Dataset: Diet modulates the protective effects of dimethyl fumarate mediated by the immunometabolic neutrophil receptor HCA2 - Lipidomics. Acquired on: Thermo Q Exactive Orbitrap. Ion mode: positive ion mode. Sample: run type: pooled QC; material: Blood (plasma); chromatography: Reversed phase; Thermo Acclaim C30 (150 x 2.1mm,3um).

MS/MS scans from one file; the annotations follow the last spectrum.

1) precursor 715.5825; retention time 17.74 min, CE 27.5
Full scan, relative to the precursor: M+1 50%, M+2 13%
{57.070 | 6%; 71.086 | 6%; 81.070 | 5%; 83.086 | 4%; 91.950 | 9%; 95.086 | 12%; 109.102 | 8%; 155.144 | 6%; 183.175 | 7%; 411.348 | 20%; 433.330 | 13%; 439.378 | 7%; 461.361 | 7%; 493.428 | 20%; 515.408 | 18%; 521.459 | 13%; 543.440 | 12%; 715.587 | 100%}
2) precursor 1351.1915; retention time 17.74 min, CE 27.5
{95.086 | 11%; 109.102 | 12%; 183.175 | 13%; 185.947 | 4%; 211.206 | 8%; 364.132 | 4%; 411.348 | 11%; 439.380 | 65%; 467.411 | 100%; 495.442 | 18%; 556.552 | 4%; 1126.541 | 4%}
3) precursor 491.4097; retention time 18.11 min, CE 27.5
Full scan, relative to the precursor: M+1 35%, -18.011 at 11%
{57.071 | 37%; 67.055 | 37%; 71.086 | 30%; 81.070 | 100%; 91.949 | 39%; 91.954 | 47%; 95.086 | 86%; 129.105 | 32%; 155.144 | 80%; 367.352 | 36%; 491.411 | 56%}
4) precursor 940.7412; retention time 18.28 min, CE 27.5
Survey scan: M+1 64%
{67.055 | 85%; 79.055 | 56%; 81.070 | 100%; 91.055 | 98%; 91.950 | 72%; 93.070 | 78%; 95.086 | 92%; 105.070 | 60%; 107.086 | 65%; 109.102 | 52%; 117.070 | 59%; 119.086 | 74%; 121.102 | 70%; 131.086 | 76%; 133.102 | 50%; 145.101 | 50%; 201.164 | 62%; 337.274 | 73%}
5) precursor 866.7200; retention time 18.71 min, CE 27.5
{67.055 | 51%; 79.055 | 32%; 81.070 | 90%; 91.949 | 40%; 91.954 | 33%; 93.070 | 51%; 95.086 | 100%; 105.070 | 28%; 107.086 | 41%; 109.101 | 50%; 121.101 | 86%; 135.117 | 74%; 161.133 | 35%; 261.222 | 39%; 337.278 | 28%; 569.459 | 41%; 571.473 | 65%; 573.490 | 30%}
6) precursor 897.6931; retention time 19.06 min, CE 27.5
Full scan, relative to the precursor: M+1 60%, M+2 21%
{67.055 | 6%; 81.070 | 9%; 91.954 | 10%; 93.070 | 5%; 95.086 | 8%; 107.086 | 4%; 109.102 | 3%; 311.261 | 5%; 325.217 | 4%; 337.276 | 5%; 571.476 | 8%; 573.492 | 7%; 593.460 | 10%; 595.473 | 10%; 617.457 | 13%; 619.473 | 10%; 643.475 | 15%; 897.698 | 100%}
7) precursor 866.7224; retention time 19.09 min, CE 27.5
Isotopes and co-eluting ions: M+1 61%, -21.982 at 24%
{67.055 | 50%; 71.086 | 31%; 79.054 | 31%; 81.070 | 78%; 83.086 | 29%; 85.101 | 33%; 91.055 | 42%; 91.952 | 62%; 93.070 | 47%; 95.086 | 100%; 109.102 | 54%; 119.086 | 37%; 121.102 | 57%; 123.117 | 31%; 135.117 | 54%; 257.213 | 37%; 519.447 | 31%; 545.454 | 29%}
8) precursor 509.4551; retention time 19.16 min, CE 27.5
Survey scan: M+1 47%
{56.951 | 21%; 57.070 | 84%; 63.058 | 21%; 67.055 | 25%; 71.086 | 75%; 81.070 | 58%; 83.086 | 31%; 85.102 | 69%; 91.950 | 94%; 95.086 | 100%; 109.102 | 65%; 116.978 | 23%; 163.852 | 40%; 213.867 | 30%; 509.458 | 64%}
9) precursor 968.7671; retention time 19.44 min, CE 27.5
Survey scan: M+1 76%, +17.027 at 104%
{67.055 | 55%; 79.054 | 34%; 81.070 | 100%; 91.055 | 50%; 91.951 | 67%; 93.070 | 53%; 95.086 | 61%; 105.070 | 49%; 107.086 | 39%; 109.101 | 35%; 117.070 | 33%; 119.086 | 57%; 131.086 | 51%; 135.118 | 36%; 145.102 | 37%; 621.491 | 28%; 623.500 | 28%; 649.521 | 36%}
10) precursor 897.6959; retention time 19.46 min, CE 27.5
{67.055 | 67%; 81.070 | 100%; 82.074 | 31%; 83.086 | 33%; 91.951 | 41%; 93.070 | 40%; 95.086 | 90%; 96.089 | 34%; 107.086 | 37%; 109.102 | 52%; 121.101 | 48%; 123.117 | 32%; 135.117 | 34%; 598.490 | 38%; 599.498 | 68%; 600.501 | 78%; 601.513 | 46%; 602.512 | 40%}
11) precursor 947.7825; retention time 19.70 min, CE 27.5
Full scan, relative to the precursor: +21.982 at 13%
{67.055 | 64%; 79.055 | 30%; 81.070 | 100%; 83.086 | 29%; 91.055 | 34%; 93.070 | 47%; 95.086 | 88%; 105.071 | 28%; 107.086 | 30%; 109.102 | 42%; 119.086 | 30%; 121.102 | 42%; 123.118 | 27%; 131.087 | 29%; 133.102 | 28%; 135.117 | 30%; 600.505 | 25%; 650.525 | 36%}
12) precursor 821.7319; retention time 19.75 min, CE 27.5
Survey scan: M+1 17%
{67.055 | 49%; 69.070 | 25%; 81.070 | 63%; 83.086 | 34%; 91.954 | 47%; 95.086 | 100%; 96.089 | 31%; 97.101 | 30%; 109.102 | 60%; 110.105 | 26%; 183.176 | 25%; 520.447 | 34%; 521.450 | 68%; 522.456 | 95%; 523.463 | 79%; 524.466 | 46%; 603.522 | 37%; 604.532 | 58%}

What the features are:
1 (715.5825): Likely formula C43H80O6 ([M+Na]+, ion C43H80NaO6+). Confidence 0.96.
Peak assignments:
715.587: C43H80NaO6+ (precursor)
543.440: C33H60NaO4+ loss of C10H20O2
515.408: C31H56NaO4+
183.175: C12H23O+
155.144: C10H19O+
109.102: C8H13+
95.086: C7H11+
83.086: C6H11+
81.070: C6H9+
71.086: C5H11+
57.070: C4H9+
2 (1351.1915): Tentative composition C82H160NO12+.
Peak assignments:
495.442: C31H59O4+
467.411: C29H55O4+
439.380: C27H51O4+
411.348: C25H47O4+
211.206: C14H27O+
183.175: C12H23O+
109.102: C8H13+
95.086: C7H11+
3 (491.4097): Composition C31H55O4+; not identified further.
Peak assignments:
491.411: C31H55O4+ (precursor)
155.144: C10H19O+
95.086: C7H11+
81.070: C6H9+
71.086: C5H11+
67.055: C5H7+
57.071: C4H9+
4 (940.7412): Composition C61H98NO6+; not identified further. Likely class: Glycerolipids.
Peak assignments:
337.274: C21H37O3+
201.164: C15H21+
145.101: C11H13+
133.102: C10H13+
131.086: C10H11+
121.102: C9H13+
119.086: C9H11+
117.070: C9H9+
109.102: C8H13+
107.086: C8H11+
105.070: C8H9+
95.086: C7H11+
93.070: C7H9+
91.055: C7H7+
81.070: C6H9+
79.055: C6H7+
67.055: C5H7+
5 (866.7200): Composition C55H96NO6+; not identified further. Likely class: Glycerolipids. Confidence 1.00.
Peak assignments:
573.490: C37H65O4+
571.473: C37H63O4+
569.459: C37H61O4+
261.222: C18H29O+
161.133: C12H17+
135.117: C10H15+
121.101: C9H13+
109.101: C8H13+
107.086: C8H11+
105.070: C8H9+
95.086: C7H11+
93.070: C7H9+
81.070: C6H9+
79.055: C6H7+
67.055: C5H7+
6 (897.6931): Likely formula C57H94O6 ([M+Na]+, ion C57H94NaO6+). Likely class: Glycerolipids.
Peak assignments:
897.698: C57H94NaO6+ (precursor)
337.276: C21H37O3+
311.261: C19H35O3+
109.102: C8H13+
107.086: C8H11+
95.086: C7H11+
93.070: C7H9+
81.070: C6H9+
67.055: C5H7+
7 (866.7224): Composition C55H96NO6+; not identified further. Likely class: Glycerolipids. Confidence 0.99.
Peak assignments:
545.454: C35H61O4+
257.213: C15H29O3+
135.117: C10H15+
123.117: C9H15+
121.102: C9H13+
119.086: C9H11+
109.102: C8H13+
95.086: C7H11+
93.070: C7H9+
91.055: C7H7+
85.101: C6H13+
83.086: C6H11+
81.070: C6H9+
79.054: C6H7+
71.086: C5H11+
67.055: C5H7+
8 (509.4551): Composition C32H61O4+; not identified further. Likely class: Glycerolipids. Possibly formed in the source. Confidence 0.99.
Peak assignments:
509.458: C32H61O4+ (precursor)
109.102: C8H13+
95.086: C7H11+
85.102: C6H13+
83.086: C6H11+
81.070: C6H9+
71.086: C5H11+
67.055: C5H7+
57.070: C4H9+
9 (968.7671): Composition C63H102NO6+; not identified further. Likely class: Glycerolipids.
Peak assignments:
649.521: C43H69O4+
621.491: C41H65O4+
145.102: C11H13+
135.118: C10H15+
131.086: C10H11+
119.086: C9H11+
117.070: C9H9+
109.101: C8H13+
107.086: C8H11+
105.070: C8H9+
95.086: C7H11+
93.070: C7H9+
91.055: C7H7+
81.070: C6H9+
79.054: C6H7+
67.055: C5H7+
10 (897.6959): Tentative composition C57H94NaO6+.
Peak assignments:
599.498: C37H68NaO4+
135.117: C10H15+
123.117: C9H15+
121.101: C9H13+
109.102: C8H13+
107.086: C8H11+
95.086: C7H11+
93.070: C7H9+
83.086: C6H11+
81.070: C6H9+
67.055: C5H7+
11 (947.7825): Ion C60H103N2O6+; neutral C60H99NO6, RDBE 12; structure open.
Peak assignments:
135.117: C10H15+
133.102: C10H13+
131.087: C10H11+
123.118: C9H15+
121.102: C9H13+
119.086: C9H11+
109.102: C8H13+
107.086: C8H11+
105.071: C8H9+
95.086: C7H11+
93.070: C7H9+
91.055: C7H7+
83.086: C6H11+
81.070: C6H9+
79.055: C6H7+
67.055: C5H7+
12 (821.7319): Composition C50H97N2O6+; not identified further. Another ion of the same compound would help confirm this.
Peak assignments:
604.532: C38H70NO4+
524.466: C32H62NO4+
522.456: C32H60NO4+
183.176: C12H23O+
109.102: C8H13+
97.101: C7H13+
95.086: C7H11+
83.086: C6H11+
81.070: C6H9+
69.070: C5H9+
67.055: C5H7+
